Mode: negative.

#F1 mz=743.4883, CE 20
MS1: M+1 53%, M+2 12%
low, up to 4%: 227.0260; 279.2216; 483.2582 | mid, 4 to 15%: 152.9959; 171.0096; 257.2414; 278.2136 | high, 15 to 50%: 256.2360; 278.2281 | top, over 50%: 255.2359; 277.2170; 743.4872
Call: Likely formula C40H73O10P ([M-H]-, ion C40H72O10P-). Likely class: Glycerophospholipids. (p = 0.96). Eluted at 3.6 min.
Assigned peaks: 743.4872 C40H72O10P- precursor; 277.2170 C18H29O2-; 152.9959 C3H6O5P-

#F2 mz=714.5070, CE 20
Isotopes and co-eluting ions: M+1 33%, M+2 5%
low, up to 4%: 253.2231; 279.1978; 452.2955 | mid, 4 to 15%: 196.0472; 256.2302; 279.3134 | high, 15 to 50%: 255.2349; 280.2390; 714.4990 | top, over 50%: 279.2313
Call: Likely formula C39H74NO8P ([M-H]-, ion C39H73NO8P-). (p = 0.98). Eluted at 4.2 min.
Assigned peaks: 279.2313 C18H31O2-

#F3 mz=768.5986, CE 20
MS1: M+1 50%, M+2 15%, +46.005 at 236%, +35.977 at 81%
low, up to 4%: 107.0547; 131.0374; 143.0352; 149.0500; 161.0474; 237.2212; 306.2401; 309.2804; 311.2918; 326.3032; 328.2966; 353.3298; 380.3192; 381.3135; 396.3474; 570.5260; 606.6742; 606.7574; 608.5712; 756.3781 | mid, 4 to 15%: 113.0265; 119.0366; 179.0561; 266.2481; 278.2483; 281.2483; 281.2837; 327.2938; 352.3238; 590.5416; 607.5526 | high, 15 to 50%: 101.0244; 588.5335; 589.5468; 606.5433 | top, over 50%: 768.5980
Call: Likely formula C44H83NO9 ([M-H]-, ion C44H82NO9-). Likely class: Sphingolipids. (p = 0.98). Eluted at 4.5 min.
Assigned peaks: 768.5980 C44H82NO9- precursor; 606.5433 C38H72NO4-; 590.5416 C42H70O-•; 589.5468 C38H71NO3-•; 380.3192 C23H42NO3-; 352.3238 C22H42NO2-; 309.2804 C20H37O2-; 281.2837 C19H37O-; 281.2483 C18H33O2-; 278.2483 C18H32NO-; 266.2481 C17H32NO-; 179.0561 C6H11O6-; 143.0352 C6H7O4-; 101.0244 C4H5O3-

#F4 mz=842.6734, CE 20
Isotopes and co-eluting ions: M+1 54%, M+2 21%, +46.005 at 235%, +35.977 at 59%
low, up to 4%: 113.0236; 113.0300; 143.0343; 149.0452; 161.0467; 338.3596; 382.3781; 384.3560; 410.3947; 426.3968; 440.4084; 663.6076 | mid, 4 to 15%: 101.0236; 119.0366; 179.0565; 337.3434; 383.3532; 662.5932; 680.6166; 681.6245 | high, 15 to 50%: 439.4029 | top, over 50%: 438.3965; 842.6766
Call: Lipid HexCer 42:1;O4 (C48H93NO10, [M-H]-); chains and positions are not fixed. (p = 0.96). Eluted at 5.3 min.
Assigned peaks: 842.6766 C48H92NO10- precursor; 680.6166 C42H82NO5-; 662.5932 C38H80NO7-; 438.3965 C27H52NO3-; 426.3968 C26H52NO3-; 383.3532 C24H47O3-; 179.0565 C6H11O6-; 143.0343 C6H7O4-; 119.0366 C7H5NO-•; 113.0236 C5H5O3-; 101.0236 C4H5O3-

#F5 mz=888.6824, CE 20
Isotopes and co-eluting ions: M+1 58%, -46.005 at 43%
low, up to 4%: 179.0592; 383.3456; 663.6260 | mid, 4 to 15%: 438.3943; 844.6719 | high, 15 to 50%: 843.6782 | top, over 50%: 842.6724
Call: Ion formula C49H94NO12-; adduct and structure open. Likely class: Sphingolipids. (p = 1.00). Eluted at 5.3 min.
Assigned peaks: 842.6724 C48H92NO10-; 438.3943 C27H52NO3-

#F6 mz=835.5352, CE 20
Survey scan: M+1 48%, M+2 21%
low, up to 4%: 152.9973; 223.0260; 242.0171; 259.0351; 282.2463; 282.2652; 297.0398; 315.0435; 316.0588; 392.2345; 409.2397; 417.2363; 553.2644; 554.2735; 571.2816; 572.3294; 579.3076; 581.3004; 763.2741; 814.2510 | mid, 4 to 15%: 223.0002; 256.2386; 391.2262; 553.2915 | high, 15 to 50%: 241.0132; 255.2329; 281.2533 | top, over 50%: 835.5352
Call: Likely formula C43H81O13P ([M-H]-, ion C43H80O13P-). Likely class: Glycerophospholipids. (p = 0.97). Eluted at 3.9 min.
Assigned peaks: 835.5352 C43H80O13P- precursor; 255.2329 C16H31O2-; 223.0002 C6H8O7P-

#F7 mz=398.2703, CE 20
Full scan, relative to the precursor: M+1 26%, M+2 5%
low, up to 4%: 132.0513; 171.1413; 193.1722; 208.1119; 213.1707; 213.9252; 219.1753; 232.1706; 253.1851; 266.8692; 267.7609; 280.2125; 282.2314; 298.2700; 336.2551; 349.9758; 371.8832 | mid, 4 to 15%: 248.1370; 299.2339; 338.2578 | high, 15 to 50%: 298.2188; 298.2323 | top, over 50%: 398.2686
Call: Ion formula C25H36NO3-; adduct and structure open. (p = 0.92). Eluted at 2.2 min.
Assigned peaks: 398.2686 C25H36NO3- precursor; 298.2188 C20H28NO-; 232.1706 C15H22NO-; 219.1753 C15H23O-

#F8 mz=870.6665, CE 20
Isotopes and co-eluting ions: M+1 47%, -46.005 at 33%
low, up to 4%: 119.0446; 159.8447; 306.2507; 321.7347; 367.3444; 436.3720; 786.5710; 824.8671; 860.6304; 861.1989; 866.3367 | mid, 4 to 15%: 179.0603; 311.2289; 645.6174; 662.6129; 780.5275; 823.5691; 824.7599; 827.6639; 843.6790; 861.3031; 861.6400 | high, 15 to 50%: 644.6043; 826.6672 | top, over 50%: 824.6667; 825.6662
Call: Ion formula C49H92NO11-; adduct and structure open. (p = 0.96). Eluted at 5.4 min.
Assigned peaks: 827.6639 C48H91O10-; 825.6662 C48H91NO9-•; 824.6667 C48H90NO9-; 662.6129 C42H80NO4-; 645.6174 C43H81O3-

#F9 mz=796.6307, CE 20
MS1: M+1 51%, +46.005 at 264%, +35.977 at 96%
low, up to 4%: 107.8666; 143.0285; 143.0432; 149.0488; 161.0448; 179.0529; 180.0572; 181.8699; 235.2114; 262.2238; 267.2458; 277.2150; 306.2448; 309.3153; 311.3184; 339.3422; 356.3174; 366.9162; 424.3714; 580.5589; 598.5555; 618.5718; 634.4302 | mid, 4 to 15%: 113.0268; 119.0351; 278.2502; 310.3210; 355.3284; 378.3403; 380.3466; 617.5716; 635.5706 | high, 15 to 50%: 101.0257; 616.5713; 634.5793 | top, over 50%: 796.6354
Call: Likely formula C46H87NO9 ([M-H]-, ion C46H86NO9-). Likely class: Sphingolipids. (p = 0.97). Eluted at 5.0 min.
Assigned peaks: 796.6354 C46H86NO9- precursor; 634.5793 C40H76NO4-; 618.5718 C36H76NO6-; 617.5716 C37H77O6-; 616.5713 C40H74NO3-; 598.5555 C40H72NO2-; 380.3466 C28H44-•; 378.3403 C24H44NO2-; 356.3174 C21H42NO3-; 309.3153 C21H41O-; 306.2448 C19H32NO2-; 278.2502 C18H32NO-; 161.0448 C6H9O5-; 119.0351 C4H7O4-

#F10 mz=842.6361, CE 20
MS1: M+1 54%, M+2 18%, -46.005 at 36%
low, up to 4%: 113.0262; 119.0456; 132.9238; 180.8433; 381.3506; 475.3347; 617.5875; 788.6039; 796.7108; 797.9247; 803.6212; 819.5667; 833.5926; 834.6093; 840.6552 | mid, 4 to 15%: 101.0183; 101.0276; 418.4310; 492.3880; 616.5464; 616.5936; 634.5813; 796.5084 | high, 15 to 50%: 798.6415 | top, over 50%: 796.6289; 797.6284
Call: Ion formula C47H88NO11-; adduct and structure open. (p = 0.96). Eluted at 5.0 min.
Assigned peaks: 798.6415 C46H88NO9-; 796.6289 C46H86NO9-; 634.5813 C40H76NO4-; 616.5936 C45H76-•; 492.3880 C26H54NO7-

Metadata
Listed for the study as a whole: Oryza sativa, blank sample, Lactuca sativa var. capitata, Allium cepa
Mass spectrometer: Waters Xevo G2 Q-Tof
Sample: tissue: spike inflorescence; organism: Zingiber mioga
Dataset: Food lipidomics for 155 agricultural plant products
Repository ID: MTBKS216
